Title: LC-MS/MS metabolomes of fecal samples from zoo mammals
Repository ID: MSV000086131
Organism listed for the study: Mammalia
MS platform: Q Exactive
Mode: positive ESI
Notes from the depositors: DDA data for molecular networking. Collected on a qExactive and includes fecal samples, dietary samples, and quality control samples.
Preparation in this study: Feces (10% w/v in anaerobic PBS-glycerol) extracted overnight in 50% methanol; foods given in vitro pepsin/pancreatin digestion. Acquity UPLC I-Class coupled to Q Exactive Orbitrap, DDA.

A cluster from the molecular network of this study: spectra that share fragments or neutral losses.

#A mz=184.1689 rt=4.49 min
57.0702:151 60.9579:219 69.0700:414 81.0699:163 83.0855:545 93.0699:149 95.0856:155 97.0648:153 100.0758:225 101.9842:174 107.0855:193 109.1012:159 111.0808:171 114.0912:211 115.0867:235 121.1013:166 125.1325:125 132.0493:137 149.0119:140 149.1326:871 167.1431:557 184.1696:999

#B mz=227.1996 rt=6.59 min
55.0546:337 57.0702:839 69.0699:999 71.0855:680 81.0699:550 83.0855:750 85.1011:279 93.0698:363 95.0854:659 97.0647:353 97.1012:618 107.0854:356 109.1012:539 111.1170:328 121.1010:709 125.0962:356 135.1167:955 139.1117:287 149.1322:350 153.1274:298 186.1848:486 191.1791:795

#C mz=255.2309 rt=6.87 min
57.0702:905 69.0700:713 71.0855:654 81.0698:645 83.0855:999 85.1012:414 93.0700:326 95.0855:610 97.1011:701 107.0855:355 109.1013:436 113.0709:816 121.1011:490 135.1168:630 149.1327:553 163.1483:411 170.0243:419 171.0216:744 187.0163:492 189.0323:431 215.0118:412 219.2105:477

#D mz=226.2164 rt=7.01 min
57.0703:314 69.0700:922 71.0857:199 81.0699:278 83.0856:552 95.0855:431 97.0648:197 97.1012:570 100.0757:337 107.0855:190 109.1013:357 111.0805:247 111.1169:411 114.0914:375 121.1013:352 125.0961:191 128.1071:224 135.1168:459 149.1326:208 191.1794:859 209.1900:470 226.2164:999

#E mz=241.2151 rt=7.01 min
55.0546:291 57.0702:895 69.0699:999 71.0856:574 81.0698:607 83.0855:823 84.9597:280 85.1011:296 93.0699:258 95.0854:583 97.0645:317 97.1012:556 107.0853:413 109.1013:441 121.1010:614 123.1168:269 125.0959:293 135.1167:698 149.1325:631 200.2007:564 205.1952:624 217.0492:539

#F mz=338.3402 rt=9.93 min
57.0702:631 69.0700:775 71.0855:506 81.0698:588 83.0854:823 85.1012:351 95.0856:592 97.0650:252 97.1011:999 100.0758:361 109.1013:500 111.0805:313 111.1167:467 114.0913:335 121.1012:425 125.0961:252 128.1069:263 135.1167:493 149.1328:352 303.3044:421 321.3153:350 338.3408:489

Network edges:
F vs D: delta m/z 112.1238, +C8H16
B vs D: delta m/z 0.9832, +O -HN
D vs A: delta m/z 42.0475, +C3H6
E vs B: delta m/z 14.0155, +CH2
C vs B: delta m/z 28.0313, +C2H4

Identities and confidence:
F: Main product ions: 97.1011 C7H13+, 83.0854 C6H11+, 69.0700 C5H9+, 57.0702 C4H9+. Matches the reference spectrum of FA 22:1 amide: C22H43NO, ion [M+H]+.
D: Assigned ions: 191.1794 C14H23+, 97.1012 C7H13+, 83.0856 C6H11+, 69.0700 C5H9+. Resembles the [M+H]+ spectrum of FA 18:1 amide (m/z 282.2791); the precursor differs by -C4H8. So [M+H]+ of C14H27NO. Reads as C4H8 fewer (shorter chain).
B: Composition C14H27O2+; not identified further.
A: Composition C11H22NO+; not identified further.
E: Composition C15H29O2+; not identified further.
C: Composition C16H31O2+; not identified further. Class: Fatty Acyls.
